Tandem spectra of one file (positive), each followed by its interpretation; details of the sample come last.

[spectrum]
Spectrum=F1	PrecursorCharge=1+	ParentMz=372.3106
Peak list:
[372.3106, 57%] = C21H42NO4+ precursor
[320.0861, 4%]
[286.0392, 4%]
[85.0289, 100%] = C4H5O2+
[73.0291, 4%] = C3H5O2+
[60.0815, 6%] = C3H10N+
ID: The ion is C21H42NO4+. Likely class: Fatty Acyls. Confidence 0.98. It comes off at 6.1 min.

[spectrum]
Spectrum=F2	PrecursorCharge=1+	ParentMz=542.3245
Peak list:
[542.3239, 27%] = C28H49NO7P+ precursor
[524.3137, 6%] = C28H47NO6P+
[184.0734, 100%] = C5H15NO4P+
[125.0000, 28%] = C2H6O4P+
[104.1073, 97%] = C5H14NO+
[98.9845, 4%]
[86.0969, 51%] = C5H12N+
[71.0736, 7%]
[60.0815, 15%] = C3H10N+
ID: lysophosphatidylcholine; LPC 20:5; C28H48NO7P; [M+H]+. It comes off at 6.1 min.

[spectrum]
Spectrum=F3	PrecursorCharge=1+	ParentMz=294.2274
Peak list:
[270.8395, 6%]
[248.1625, 5%]
[237.0801, 4%]
[229.9566, 6%]
[226.8933, 5%]
[189.9276, 4%]
[173.1533, 16%] = C10H21O2+
[149.9508, 3%]
[115.9642, 17%]
[115.1116, 9%] = C7H15O+
[87.0445, 21%] = C4H7O2+
[59.0499, 100%] = C3H7O+
[57.0706, 14%] = C4H9+
ID: Likely formula C14H28O5 ([M+NH4]+, ion C14H32NO5+). Confidence 0.93. It comes off at 6.2 min.

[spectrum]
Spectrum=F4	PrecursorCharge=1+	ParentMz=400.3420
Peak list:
[400.3419, 55%] = C23H46NO4+ precursor
[341.2692, 4%] = C20H37O4+
[85.0289, 100%] = C4H5O2+
[60.0815, 10%] = C3H10N+
ID: The ion is C23H46NO4+. Likely class: Fatty Acyls. Confidence 1.00. It comes off at 6.6 min.

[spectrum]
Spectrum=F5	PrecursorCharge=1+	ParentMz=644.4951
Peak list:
[459.2794, 35%] = C20H43O11+
[221.1379, 6%]
[177.1122, 28%] = C8H17O4+
[133.0861, 64%] = C6H13O3+
[130.0863, 5%]
[89.0602, 100%] = C4H9O2+
[87.0445, 5%] = C4H7O2+
ID: Likely formula C32H66O11 ([M+NH4]+, ion C32H70NO11+). Likely class: Organooxygen compounds. Confidence 0.90. It comes off at 7.3 min.
Structure candidates for C32H66O11 [M+NH4]+, most likely first: CCCCCCCCCCCCOCCOCCOCCOCCOCCOCCOCCOCCOCCOCCO 37%; CC(C)CC(C)CC(CC(C)C)OCCOCCOCCOCCOCCOCCOCCOCCOCCOCCO 6%; CCCCCCCCCCC(C)OCCOCCOCCOCCOCCOCCOCCOCCOCCOCCO (in silico) 4%; other 53%

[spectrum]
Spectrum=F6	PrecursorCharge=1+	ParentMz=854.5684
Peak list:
[795.4920, 3%]
[671.4980, 5%]
[184.0734, 100%]
[146.9820, 4%]
[125.0000, 20%]
[98.9846, 3%]
[86.0969, 33%] = C5H12N+
[71.0735, 5%]
[60.0815, 5%] = C3H10N+
ID: The ion is C48H82NNaO8P+. Likely class: Glycerophospholipids. Another ion of the same compound would help confirm this. Confidence 0.90. It comes off at 8.5 min.

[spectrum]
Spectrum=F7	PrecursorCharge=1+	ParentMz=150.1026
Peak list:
[150.1025, 100%] = C8H12N3+ precursor
[141.0855, 1%]
[141.0536, 3%]
[135.0792, 2%]
[133.0760, 10%] = C8H9N2+
[123.0918, 11%] = C7H11N2+
[123.0744, 4%]
[123.0553, 1%]
[122.0967, 3%]
[122.0715, 5%] = C6H8N3+
[121.0758, 2%] = C7H9N2+
[110.0841, 33%]
[110.0603, 2%]
[109.0767, 34%] = C6H9N2+
[109.0400, 3%]
[108.0810, 2%] = C7H10N+
[108.0690, 4%] = C6H8N2+•
[108.0564, 4%] = C5H6N3+
[107.0608, 8%] = C6H7N2+
[97.0765, 4%] = C5H9N2+
[96.0688, 3%]
[95.0607, 5%] = C5H7N2+
[94.0655, 2%] = C6H8N+
[92.0498, 2%] = C6H6N+
[83.0609, 3%] = C4H7N2+
[82.0657, 9%] = C5H8N+
[81.0451, 4%] = C4H5N2+
[80.0501, 2%] = C5H6N+
[70.0657, 2%] = C4H8N+
[68.0501, 17%] = C4H6N+
[68.0331, 21%]
[68.0267, 4%]
[67.0297, 35%] = C3H3N2+
[66.0344, 2%] = C4H4N+
[56.0502, 3%] = C3H6N+
[54.0346, 2%] = C3H4N+
ID: The ion is C8H12N3+. Confidence 0.97. It comes off at 11.9 min.

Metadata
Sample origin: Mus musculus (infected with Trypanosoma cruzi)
Instrument: Q Exactive
Study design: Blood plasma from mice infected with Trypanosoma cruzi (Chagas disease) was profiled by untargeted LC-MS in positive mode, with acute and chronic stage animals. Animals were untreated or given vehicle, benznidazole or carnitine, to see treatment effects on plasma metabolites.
Sample: method: polar C18, positive mode, Q Exactive; health: chronic Chagas disease; latitude and longitude as deposited: 35.19 N, 97.44 W; treatment: vehicle; material: blood plasma; extract: methanol (100%)
Title: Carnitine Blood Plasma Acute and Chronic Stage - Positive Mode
